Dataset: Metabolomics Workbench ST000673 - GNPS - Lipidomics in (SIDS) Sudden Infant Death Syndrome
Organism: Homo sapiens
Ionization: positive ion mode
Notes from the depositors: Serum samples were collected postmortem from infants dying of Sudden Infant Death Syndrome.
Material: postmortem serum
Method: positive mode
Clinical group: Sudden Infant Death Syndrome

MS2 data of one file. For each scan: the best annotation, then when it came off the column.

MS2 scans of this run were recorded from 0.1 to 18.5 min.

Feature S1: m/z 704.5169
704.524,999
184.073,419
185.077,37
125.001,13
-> C38H75NO8P+; most likely C38H74NO8P as [M+H]+. No structure assigned. (p = 1.00). Elutes at 5.8 min.
Assigned peaks: 184.073: C5H15NO4P+; 704.524: C38H75NO8P+ precursor

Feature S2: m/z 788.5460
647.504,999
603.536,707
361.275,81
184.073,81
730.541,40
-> Lipid: PS 36:2 (C42H78NO10P, [M+H]+). Only the total of carbons and double bonds is known. Elutes at 6.0 min.
Assigned peaks: 361.275: C23H37O3+; 603.536: C39H71O4+

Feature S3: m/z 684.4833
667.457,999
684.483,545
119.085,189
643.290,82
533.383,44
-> Formula only (level 4): ion C41H66NO7+; adduct uncertain. Elutes at 5.7 min.
Assigned peaks: 119.085: C9H11+; 533.383: C32H53O6+; 667.457: C41H63O7+ (loss of NH3); 684.483: C41H66NO7+ precursor

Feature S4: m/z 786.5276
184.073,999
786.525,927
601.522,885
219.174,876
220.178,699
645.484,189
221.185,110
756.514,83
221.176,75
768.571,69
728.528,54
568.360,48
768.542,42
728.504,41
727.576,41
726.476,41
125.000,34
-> Lipid: PS 36:3 (C42H76NO10P, [M+H]+). Elutes at 5.6 min.
Assigned peaks: 219.174: C15H23O+; 568.360: C27H55NO9P+; 601.522: C39H69O4+; 645.484: C36H70O7P+; 756.514: C41H75NO9P+ (loss of CH2O); 786.525: C42H77NO10P+ precursor

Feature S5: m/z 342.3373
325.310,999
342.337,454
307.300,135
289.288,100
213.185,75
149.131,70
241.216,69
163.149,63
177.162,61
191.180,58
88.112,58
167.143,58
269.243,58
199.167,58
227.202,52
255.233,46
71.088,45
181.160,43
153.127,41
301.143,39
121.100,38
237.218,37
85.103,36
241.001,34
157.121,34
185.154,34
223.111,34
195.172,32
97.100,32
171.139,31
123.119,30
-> Ion formula C21H44NO2+; adduct and structure open. (p = 0.99). Elutes at 4.0 min.
Assigned peaks: 153.127: C10H17O+; 163.149: C12H19+; 167.143: C11H19O+; 181.160: C12H21O+; 213.185: C13H25O2+; 241.216: C15H29O2+; 255.233: C16H31O2+ (loss of C5H13N); 289.288: C21H37+ (loss of 2 H2O + NH3); 307.300: C21H39O+ (loss of H2O + NH3); 325.310: C21H41O2+ (loss of NH3); 342.337: C21H44NO2+ precursor
Ranked candidates for C21H40O2 [M+NH4]+: 0.10 10-[(1R,2S)-2-octylcyclopropyl]decanoic acid, CCCCCCCCC1CC1CCCCCCCCCC(=O)O; 0.90 none of these

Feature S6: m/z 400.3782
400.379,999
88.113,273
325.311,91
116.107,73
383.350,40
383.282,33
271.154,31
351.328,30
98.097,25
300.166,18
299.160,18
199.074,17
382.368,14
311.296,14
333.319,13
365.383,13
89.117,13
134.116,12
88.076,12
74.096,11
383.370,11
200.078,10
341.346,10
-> C24H50NO3+; most likely C24H49NO3 as [M+H]+. No structure assigned. Class: Fatty Acyls. (p = 0.95). Elutes at 4.4 min.
Assigned peaks: 88.076: C4H10NO+; 88.113: C5H14N+; 98.097: C6H12N+; 116.107: C6H14NO+; 311.296: C20H39O2+ (loss of C4H11NO); 325.311: C21H41O2+ (loss of C3H9NO); 351.328: C23H43O2+ (loss of CH7NO); 382.368: C24H48NO2+ (loss of H2O); 400.379: C24H50NO3+ precursor
Ranked candidates for C24H49NO3 [M+H]+: 0.10 N,N-bis(3-hydroxypropyl)octadecanamide, CCCCCCCCCCCCCCCCCC(=O)N(CCCO)CCCO; 0.04 N,N-bis(2-hydroxypropyl)octadecanamide, CCCCCCCCCCCCCCCCCC(=O)N(CC(C)O)CC(C)O; 0.86 none of these

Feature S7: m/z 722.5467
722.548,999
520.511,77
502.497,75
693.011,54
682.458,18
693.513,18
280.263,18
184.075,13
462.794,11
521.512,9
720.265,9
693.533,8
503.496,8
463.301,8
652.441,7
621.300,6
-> Ion formula C40H78NNaO6P+; adduct and structure open. This ion alone may not settle the call. (p = 0.96). Elutes at 6.0 min.
Assigned peaks: 184.075: C12H10NO+; 280.263: C18H34NO+; 722.548: C40H78NNaO6P+ precursor

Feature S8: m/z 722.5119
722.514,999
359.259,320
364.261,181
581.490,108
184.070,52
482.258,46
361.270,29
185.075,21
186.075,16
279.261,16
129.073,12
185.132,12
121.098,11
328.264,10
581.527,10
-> Ion formula C41H73NO7P+; adduct and structure open. (p = 1.00). Elutes at 6.3 min.
Assigned peaks: 359.259: C23H35O3+; 364.261: C18H39NO4P+; 722.514: C41H73NO7P+ precursor

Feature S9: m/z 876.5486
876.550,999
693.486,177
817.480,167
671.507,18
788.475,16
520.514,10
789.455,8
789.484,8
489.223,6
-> C50H80NNaO8P+; most likely C50H80NO8P as [M+Na]+. No structure assigned. Class: Glycerophospholipids. (p = 0.90). Elutes at 5.8 min.
Assigned peaks: 817.480: C47H71NaO8P+ (loss of C3H9N); 876.550: C50H80NNaO8P+ precursor

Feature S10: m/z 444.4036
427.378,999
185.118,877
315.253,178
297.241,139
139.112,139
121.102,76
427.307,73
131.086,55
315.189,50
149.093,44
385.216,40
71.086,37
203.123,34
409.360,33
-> C26H54NO4+; most likely C26H50O4 as [M+NH4]+. No structure assigned. (p = 0.99). Elutes at 5.5 min.
Assigned peaks: 121.102: C9H13+; 131.086: C10H11+; 139.112: C9H15O+; 185.118: C10H17O3+; 315.253: C18H35O4+; 427.378: C26H51O4+ (loss of NH3)
Ranked candidates for C26H50O4 [M+NH4]+: 0.30 Dioctyl sebacate, CCCCCCCCOC(=O)CCCCCCCCC(=O)OCCCCCCCC; 0.09 bis (2ethylhexyl) sebacate, CCCCC(CC)COC(=O)CCCCCCCCC(=O)OCC(CC)CCCC; 0.07 bis(6-methylheptyl) decanedioate, CC(C)CCCCCOC(=O)CCCCCCCCC(=O)OCCCCCC(C)C; 0.54 none of these

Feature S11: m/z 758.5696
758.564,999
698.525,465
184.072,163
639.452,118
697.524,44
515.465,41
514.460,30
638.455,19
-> Ion formula C42H81NO8P+; adduct and structure open. (p = 0.97). Elutes at 5.2 min.
Assigned peaks: 514.460: C34H60NO2+; 515.465: C31H63O5+; 698.525: C40H75O7P+•; 758.564: C42H81NO8P+ precursor

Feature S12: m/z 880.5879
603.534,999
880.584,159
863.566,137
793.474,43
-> C45H87NO13P+; most likely C45H83O13P as [M+NH4]+. No structure assigned. (p = 1.00). Elutes at 5.8 min.
Assigned peaks: 603.534: C39H71O4+; 863.566: C45H84O13P+ (loss of NH3); 880.584: C45H87NO13P+ precursor
